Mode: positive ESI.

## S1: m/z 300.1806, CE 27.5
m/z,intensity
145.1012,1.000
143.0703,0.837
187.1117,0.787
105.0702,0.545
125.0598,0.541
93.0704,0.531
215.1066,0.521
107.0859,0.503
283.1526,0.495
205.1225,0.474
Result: Composition C15H26NO5+; not identified further.
Peak assignments: 93.0704 C7H9+; 105.0702 C8H9+; 107.0859 C8H11+; 125.0598 C7H9O2+; 143.0703 C7H11O3+; 145.1012 C11H13+; 187.1117 C13H15O+; 205.1225 C13H17O2+ (loss of C2H9NO3); 215.1066 C14H15O2+ (loss of CH11NO3)

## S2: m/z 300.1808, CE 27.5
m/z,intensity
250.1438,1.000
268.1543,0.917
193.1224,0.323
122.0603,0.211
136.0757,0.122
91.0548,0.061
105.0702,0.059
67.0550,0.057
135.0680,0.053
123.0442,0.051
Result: Tentative composition C15H26NO5+.
Peak assignments: 67.0550 C5H7+; 91.0548 C7H7+; 105.0702 C8H9+; 122.0603 C7H8NO+; 123.0442 C7H7O2+; 136.0757 C8H10NO+; 193.1224 C12H17O2+; 250.1438 C14H20NO3+ (loss of CH6O2); 268.1543 C14H22NO4+ (loss of CH4O)

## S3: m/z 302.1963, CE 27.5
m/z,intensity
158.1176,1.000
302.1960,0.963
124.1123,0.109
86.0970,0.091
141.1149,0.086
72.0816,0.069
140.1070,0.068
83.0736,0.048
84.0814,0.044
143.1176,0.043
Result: Putatively Trachelanthine (C15H27NO5, [M+H]+): C1(COC(=O)C(O)(C(C)C)C(C)O)CC[N+]2([O-])CCCC12. Belongs to Organoheterocyclic compounds / Pyrrolizidines.
Peak assignments: 84.0814 C5H10N+; 124.1123 C8H14N+; 140.1070 C8H14NO+ (*CC1CC[N+]2([O-])CCCC12); 158.1176 C8H16NO2+ (*OCC1CC[N+]2([O-])CCCC12); 302.1960 precursor

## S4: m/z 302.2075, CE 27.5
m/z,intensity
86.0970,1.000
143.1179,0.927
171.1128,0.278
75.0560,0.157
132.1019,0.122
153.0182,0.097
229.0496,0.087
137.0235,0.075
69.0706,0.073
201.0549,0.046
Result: C14H28N3O4+; most likely C14H27N3O4 as [M+H]+. No structure assigned.
Structure candidates for C14H27N3O4 [M+H]+, most likely first: Gly-Ile-Ile, CCC(C)C(NC(=O)C(NC(=O)CN)C(C)CC)C(=O)O, p=0.17; Gly-Leu-Ile, CCC(C)C(NC(=O)C(CC(C)C)NC(=O)CN)C(=O)O, p=0.05; Gly-Ile-Leu, CCC(C)C(NC(=O)CN)C(=O)NC(CC(C)C)C(=O)O, p=0.04; other, p=0.74
Peak assignments: 69.0706 C5H9+; 75.0560 C2H7N2O+; 86.0970 C5H12N+; 132.1019 C6H14NO2+; 137.0235 C7H5O3+; 143.1179 C7H15N2O+; 153.0182 C7H5O4+; 171.1128 C8H15N2O2+

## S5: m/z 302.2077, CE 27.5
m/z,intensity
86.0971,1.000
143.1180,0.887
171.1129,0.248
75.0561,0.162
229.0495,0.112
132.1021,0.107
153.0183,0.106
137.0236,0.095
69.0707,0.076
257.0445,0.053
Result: C14H28N3O4+; most likely C14H27N3O4 as [M+H]+. No structure assigned.
Structure candidates for C14H27N3O4 [M+H]+, most likely first: Gly-Ile-Ile, CCC(C)C(NC(=O)C(NC(=O)CN)C(C)CC)C(=O)O, p=0.17; Gly-Leu-Ile, CCC(C)C(NC(=O)C(CC(C)C)NC(=O)CN)C(=O)O, p=0.05; Gly-Ile-Leu, CCC(C)C(NC(=O)CN)C(=O)NC(CC(C)C)C(=O)O, p=0.04; other, p=0.74
Peak assignments: 69.0707 C5H9+; 75.0561 C2H7N2O+; 86.0971 C5H12N+; 132.1021 C6H14NO2+; 137.0236 C7H5O3+; 143.1180 C7H15N2O+; 153.0183 C7H5O4+; 171.1129 C8H15N2O2+

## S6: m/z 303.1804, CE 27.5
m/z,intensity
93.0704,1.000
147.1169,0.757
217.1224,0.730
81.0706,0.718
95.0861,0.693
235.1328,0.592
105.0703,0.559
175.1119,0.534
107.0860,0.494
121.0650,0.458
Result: C15H27O6+; most likely C15H26O6 as [M+H]+. No structure assigned.
Peak assignments: 81.0706 C6H9+; 93.0704 C7H9+; 95.0861 C7H11+; 105.0703 C8H9+; 107.0860 C8H11+; 121.0650 C8H9O+; 147.1169 C11H15+; 175.1119 C12H15O+; 217.1224 C14H17O2+ (loss of CH10O4); 235.1328 C14H19O3+ (loss of CH8O3)

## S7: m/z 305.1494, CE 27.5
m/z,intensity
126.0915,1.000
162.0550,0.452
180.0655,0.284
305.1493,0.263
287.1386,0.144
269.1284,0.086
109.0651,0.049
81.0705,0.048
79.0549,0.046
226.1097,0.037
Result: Composition C16H21N2O4+; not identified further.
Peak assignments: 79.0549 C6H7+; 81.0705 C6H9+; 109.0651 C7H9O+; 126.0915 C7H12NO+; 162.0550 C9H8NO2+; 180.0655 C9H10NO3+; 269.1284 C16H17N2O2+ (loss of 2 H2O); 287.1386 C16H19N2O3+ (loss of H2O); 305.1493 precursor

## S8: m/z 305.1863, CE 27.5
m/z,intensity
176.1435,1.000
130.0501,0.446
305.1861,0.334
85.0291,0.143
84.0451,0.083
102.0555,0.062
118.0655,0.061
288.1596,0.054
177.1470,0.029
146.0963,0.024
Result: C17H25N2O3+; most likely C17H24N2O3 as [M+H]+. No structure assigned. Likely class: Carboxylic acids and derivatives.
Structure candidates for C17H24N2O3 [M+H]+, most likely first: NC(CCC(=O)Nc1ccc(C2CCCCC2)cc1)C(=O)O (in silico), p=0.13; other, p=0.87
Peak assignments: 84.0451 C4H6NO+; 85.0291 C4H5O2+; 102.0555 C4H8NO2+; 118.0655 C8H8N+; 130.0501 C5H8NO3+; 176.1435 C12H18N+; 288.1596 C17H22NO3+ (loss of NH3); 305.1861 precursor

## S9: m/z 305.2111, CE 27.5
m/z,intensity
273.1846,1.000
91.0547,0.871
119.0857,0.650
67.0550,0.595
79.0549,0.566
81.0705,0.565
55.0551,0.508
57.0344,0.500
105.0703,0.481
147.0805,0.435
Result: Composition C19H29O3+; not identified further.
Peak assignments: 55.0551 C4H7+; 57.0344 C3H5O+; 67.0550 C5H7+; 79.0549 C6H7+; 81.0705 C6H9+; 91.0547 C7H7+; 105.0703 C8H9+; 119.0857 C9H11+; 147.0805 C10H11O+; 273.1846 C18H25O2+ (loss of CH4O)

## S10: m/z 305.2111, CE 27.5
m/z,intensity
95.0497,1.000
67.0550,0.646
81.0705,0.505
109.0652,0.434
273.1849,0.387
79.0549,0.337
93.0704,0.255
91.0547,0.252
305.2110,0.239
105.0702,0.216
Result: Composition C19H29O3+; not identified further.
Peak assignments: 67.0550 C5H7+; 79.0549 C6H7+; 81.0705 C6H9+; 91.0547 C7H7+; 93.0704 C7H9+; 95.0497 C6H7O+; 105.0702 C8H9+; 109.0652 C7H9O+; 273.1849 C18H25O2+ (loss of CH4O); 305.2110 precursor

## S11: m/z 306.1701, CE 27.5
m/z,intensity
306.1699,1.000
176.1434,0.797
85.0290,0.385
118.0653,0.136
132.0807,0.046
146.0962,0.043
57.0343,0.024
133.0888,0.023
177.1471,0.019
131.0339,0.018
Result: Composition C17H24NO4+; not identified further.
Peak assignments: 85.0290 C4H5O2+; 118.0653 C8H8N+; 132.0807 C9H10N+; 146.0962 C10H12N+; 176.1434 C12H18N+; 306.1699 precursor

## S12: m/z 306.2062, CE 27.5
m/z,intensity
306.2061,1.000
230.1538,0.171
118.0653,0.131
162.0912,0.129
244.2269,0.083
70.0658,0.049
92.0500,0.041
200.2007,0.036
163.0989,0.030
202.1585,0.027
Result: Composition C18H28NO3+; not identified further.
Peak assignments: 70.0658 C4H8N+; 92.0500 C6H6N+; 118.0653 C8H8N+; 162.0912 C10H12NO+; 163.0989 C10H13NO+•; 202.1585 C14H20N+; 230.1538 C15H20NO+ (loss of C3H8O2); 306.2061 precursor

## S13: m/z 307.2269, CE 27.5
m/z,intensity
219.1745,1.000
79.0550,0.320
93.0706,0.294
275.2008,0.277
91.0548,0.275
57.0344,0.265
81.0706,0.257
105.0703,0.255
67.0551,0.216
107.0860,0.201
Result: Composition C19H31O3+; not identified further.
Peak assignments: 57.0344 C3H5O+; 67.0551 C5H7+; 79.0550 C6H7+; 81.0706 C6H9+; 91.0548 C7H7+; 93.0706 C7H9+; 105.0703 C8H9+; 107.0860 C8H11+; 219.1745 C15H23O+ (loss of C4H8O2); 275.2008 C18H27O2+ (loss of CH4O)

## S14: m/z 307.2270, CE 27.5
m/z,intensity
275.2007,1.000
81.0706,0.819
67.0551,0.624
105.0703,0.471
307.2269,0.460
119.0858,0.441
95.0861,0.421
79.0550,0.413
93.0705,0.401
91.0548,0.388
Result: Composition C19H31O3+; not identified further.
Structure candidates for C19H30O3 [M+H]+, most likely first: CCC=CCC1C(=O)C=CC1CCCCCCCC(=O)OC, p=0.10; other, p=0.90
Peak assignments: 67.0551 C5H7+; 79.0550 C6H7+; 81.0706 C6H9+; 91.0548 C7H7+; 93.0705 C7H9+; 95.0861 C7H11+; 105.0703 C8H9+; 119.0858 C9H11+; 275.2007 C18H27O2+ (loss of CH4O); 307.2269 precursor

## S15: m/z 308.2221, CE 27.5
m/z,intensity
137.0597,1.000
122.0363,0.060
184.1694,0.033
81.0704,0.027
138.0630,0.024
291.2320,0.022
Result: Neutral formula C18H29NO3 ([M+H]+); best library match Dihydrocapsaicin, SMILES COc1cc(CNC(=O)CCCCCCC(C)C)ccc1O. Ambiguous: n-vanillyldecanamide (CCCCCCCCCC(=O)NCc1ccc(O)c(OC)c1) fits too. Compound class: Benzenoids / Phenols.
Peak assignments: 81.0704 C6H9+; 137.0597 C8H9O2+; 184.1694 C11H22NO+

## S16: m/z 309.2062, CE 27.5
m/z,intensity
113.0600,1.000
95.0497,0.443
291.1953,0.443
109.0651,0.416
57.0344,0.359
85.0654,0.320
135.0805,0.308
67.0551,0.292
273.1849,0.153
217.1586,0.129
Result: Composition C18H29O4+; not identified further.
Structure candidates for C18H28O4 [M+H]+, most likely first: 9-L1-PhytoP (LMFA02030005), CCC1=C(C=CC(O)CCCCCCCC(=O)O)CCC1=O, p=0.11; other, p=0.89
Peak assignments: 57.0344 C3H5O+; 67.0551 C5H7+; 85.0654 C5H9O+; 95.0497 C6H7O+; 109.0651 C7H9O+; 113.0600 C6H9O2+; 135.0805 C9H11O+; 217.1586 C15H21O+ (loss of C3H8O3); 273.1849 C18H25O2+ (loss of 2 H2O); 291.1953 C18H27O3+ (loss of H2O)

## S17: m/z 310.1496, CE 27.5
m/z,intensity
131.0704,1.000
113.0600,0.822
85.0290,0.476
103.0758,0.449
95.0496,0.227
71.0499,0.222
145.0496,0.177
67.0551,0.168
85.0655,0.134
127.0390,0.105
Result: C12H24NO8+; most likely C12H20O8 as [M+NH4]+. No structure assigned.
Peak assignments: 67.0551 C5H7+; 71.0499 C4H7O+; 85.0290 C4H5O2+; 85.0655 C5H9O+; 95.0496 C6H7O+; 103.0758 C5H11O2+; 113.0600 C6H9O2+; 127.0390 C6H7O3+; 131.0704 C6H11O3+; 145.0496 C6H9O4+

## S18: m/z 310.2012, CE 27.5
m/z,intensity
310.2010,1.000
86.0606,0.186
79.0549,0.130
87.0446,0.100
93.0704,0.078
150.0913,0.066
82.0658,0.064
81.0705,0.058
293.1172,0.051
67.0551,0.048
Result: Composition C17H28NO4+; not identified further.
Peak assignments: 67.0551 C5H7+; 79.0549 C6H7+; 81.0705 C6H9+; 82.0658 C5H8N+; 86.0606 C4H8NO+; 87.0446 C4H7O2+; 93.0704 C7H9+; 150.0913 C9H12NO+; 310.2010 precursor

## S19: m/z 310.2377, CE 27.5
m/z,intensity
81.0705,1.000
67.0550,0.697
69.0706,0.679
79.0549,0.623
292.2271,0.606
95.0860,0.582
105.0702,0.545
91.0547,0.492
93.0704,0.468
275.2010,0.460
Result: Composition C18H32NO3+; not identified further.
Peak assignments: 67.0550 C5H7+; 69.0706 C5H9+; 79.0549 C6H7+; 81.0705 C6H9+; 91.0547 C7H7+; 93.0704 C7H9+; 95.0860 C7H11+; 105.0702 C8H9+; 275.2010 C18H27O2+ (loss of H2O + NH3); 292.2271 C18H30NO2+ (loss of H2O)

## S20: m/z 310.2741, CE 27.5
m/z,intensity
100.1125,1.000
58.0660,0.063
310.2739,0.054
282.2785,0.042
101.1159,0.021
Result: Composition C19H36NO2+; not identified further. Likely class: Carboxylic acids and derivatives.
Peak assignments: 58.0660 C3H8N+; 100.1125 C6H14N+; 282.2785 C18H36NO+ (loss of CO); 310.2739 precursor

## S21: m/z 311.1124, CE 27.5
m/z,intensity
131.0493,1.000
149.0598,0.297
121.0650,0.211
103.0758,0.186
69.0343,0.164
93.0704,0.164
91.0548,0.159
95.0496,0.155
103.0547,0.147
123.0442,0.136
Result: Composition C15H19O7+; not identified further.
Structure candidates for C15H22O9 [M+H-2H2O]+, most likely first: aucubin, OCC1=CC(O)C2C=COC(OC3OC(CO)C(O)C(O)C3O)C12, p=0.10; OCC1=COC(OCC2OC(O)C(O)C(O)C2O)C2C=CC(O)C12, p=0.04; other, p=0.86
Peak assignments: 69.0343 C4H5O+; 91.0548 C7H7+; 93.0704 C7H9+; 95.0496 C6H7O+; 103.0547 C8H7+; 103.0758 C5H11O2+; 121.0650 C8H9O+; 123.0442 C7H7O2+; 131.0493 C9H7O+; 149.0598 C9H9O2+

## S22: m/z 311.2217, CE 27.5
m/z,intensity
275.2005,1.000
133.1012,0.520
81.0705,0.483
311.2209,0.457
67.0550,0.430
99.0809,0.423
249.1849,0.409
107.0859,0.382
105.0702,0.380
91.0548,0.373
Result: Composition C18H31O4+; not identified further. Likely class: Fatty Acyls.
Peak assignments: 67.0550 C5H7+; 81.0705 C6H9+; 91.0548 C7H7+; 99.0809 C6H11O+; 105.0702 C8H9+; 107.0859 C8H11+; 133.1012 C10H13+; 249.1849 C16H25O2+ (loss of C2H6O2); 275.2005 C18H27O2+ (loss of 2 H2O); 311.2209 precursor

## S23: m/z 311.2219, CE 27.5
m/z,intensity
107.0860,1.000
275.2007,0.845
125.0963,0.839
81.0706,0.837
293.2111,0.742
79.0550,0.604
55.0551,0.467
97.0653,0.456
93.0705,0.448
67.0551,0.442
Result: Composition C18H31O4+; not identified further.
Peak assignments: 55.0551 C4H7+; 67.0551 C5H7+; 79.0550 C6H7+; 81.0706 C6H9+; 93.0705 C7H9+; 97.0653 C6H9O+; 107.0860 C8H11+; 125.0963 C8H13O+; 275.2007 C18H27O2+ (loss of 2 H2O); 293.2111 C18H29O3+ (loss of H2O)

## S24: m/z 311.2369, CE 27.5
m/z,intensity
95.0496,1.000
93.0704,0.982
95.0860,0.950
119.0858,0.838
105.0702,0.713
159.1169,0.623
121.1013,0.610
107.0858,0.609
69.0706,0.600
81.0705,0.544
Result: Composition C22H31O+; not identified further.
Structure candidates, most likely first: Desogestrel, C#CC1(O)CCC2C3CCC4=CCCCC4C3C(=C)CC21CC as [M+H]+, p=0.07; CC(C=CC=C(C)C1=CC2=C(C)CCCC2(C)CCC1)=CC=O as [M+H]+, p=0.07; CC(C=CC=C(C)C1=CC2=C(CCC1)CCCC2(C)C)=CC=O as [M+H]+, p=0.06; CC12Cc3cocc3CC1CCC1C2CCC2(C)C1CCC2(C)O as [M+H-H2O]+, p=0.04; other, p=0.76
Peak assignments: 69.0706 C5H9+; 81.0705 C6H9+; 93.0704 C7H9+; 95.0496 C6H7O+; 95.0860 C7H11+; 105.0702 C8H9+; 107.0858 C8H11+; 119.0858 C9H11+; 121.1013 C9H13+; 159.1169 C12H15+

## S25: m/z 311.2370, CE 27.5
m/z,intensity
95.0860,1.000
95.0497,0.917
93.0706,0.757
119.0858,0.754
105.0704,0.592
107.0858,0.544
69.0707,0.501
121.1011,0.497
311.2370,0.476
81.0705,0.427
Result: Composition C22H31O+; not identified further.
Structure candidates, most likely first: Desogestrel, C#CC1(O)CCC2C3CCC4=CCCCC4C3C(=C)CC21CC as [M+H]+, p=0.07; CC(C=CC=C(C)C1=CC2=C(C)CCCC2(C)CCC1)=CC=O as [M+H]+, p=0.07; CC(C=CC=C(C)C1=CC2=C(CCC1)CCCC2(C)C)=CC=O as [M+H]+, p=0.06; CC12Cc3cocc3CC1CCC1C2CCC2(C)C1CCC2(C)O as [M+H-H2O]+, p=0.04; other, p=0.76
Peak assignments: 69.0707 C5H9+; 81.0705 C6H9+; 93.0706 C7H9+; 95.0497 C6H7O+; 95.0860 C7H11+; 105.0704 C8H9+; 107.0858 C8H11+; 119.0858 C9H11+; 121.1011 C9H13+; 311.2370 precursor

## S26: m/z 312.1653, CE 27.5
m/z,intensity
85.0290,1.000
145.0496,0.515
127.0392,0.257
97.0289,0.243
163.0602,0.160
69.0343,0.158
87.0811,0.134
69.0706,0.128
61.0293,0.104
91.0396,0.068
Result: C12H26NO8+; most likely C12H22O8 as [M+NH4]+. No structure assigned.
Peak assignments: 61.0293 C2H5O2+; 69.0343 C4H5O+; 69.0706 C5H9+; 85.0290 C4H5O2+; 87.0811 C5H11O+; 91.0396 C3H7O3+; 97.0289 C5H5O2+; 127.0392 C6H7O3+; 145.0496 C6H9O4+; 163.0602 C6H11O5+

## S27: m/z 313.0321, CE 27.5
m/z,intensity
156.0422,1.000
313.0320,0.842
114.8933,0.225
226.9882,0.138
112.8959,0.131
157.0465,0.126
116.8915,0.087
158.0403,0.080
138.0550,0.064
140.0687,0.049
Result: Not annotated.

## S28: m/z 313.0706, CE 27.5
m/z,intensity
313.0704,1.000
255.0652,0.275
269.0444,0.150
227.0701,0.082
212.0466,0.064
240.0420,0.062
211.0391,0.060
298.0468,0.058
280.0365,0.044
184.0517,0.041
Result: C17H13O6+; most likely C17H12O6 as [M+H]+. No structure assigned.
Structure candidates for C17H12O6 [M+H]+, most likely first: COc1cc2c(cc1OC)C(=O)c1cc3c(cc1C2=O)OCO3 (in silico), p=0.13; Maxima isoflavone G, COc1cc2c(cc1-c1coc3cc(O)ccc3c1=O)OCO2, p=0.03; COc1cc2c(cc1OC)C(=O)c1c(ccc3c1OCO3)C2=O (in silico), p=0.03; other, p=0.81
Peak assignments: 184.0517 C12H8O2+•; 211.0391 C13H7O3+; 212.0466 C13H8O3+•; 227.0701 C14H11O3+ (loss of C3H2O3); 240.0420 C14H8O4+•; 255.0652 C15H11O4+ (loss of C2H2O2); 269.0444 C15H9O5+ (loss of C2H4O); 298.0468 C16H10O6+•; 313.0704 precursor

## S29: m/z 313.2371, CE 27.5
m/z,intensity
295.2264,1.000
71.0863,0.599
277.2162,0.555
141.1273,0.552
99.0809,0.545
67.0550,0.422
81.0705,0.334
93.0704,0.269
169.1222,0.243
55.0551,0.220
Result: Composition C18H33O4+; not identified further.
Peak assignments: 55.0551 C4H7+; 67.0550 C5H7+; 71.0863 C5H11+; 81.0705 C6H9+; 93.0704 C7H9+; 99.0809 C6H11O+; 141.1273 C9H17O+; 169.1222 C10H17O2+; 277.2162 C18H29O2+ (loss of 2 H2O); 295.2264 C18H31O3+ (loss of H2O)

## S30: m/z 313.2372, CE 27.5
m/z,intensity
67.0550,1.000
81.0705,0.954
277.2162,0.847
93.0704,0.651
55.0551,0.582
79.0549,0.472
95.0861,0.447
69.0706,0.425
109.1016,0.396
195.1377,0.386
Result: Composition C18H33O4+; not identified further.
Peak assignments: 55.0551 C4H7+; 67.0550 C5H7+; 69.0706 C5H9+; 79.0549 C6H7+; 81.0705 C6H9+; 93.0704 C7H9+; 95.0861 C7H11+; 109.1016 C8H13+; 195.1377 C12H19O2+; 277.2162 C18H29O2+ (loss of 2 H2O)

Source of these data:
Species named by the depositors: Rostellularia procumbens
Mass spectrometer: Q Exactive
Title: Reference metabolome of Rostellularia procumbens, several tissues, redundant spectra removed
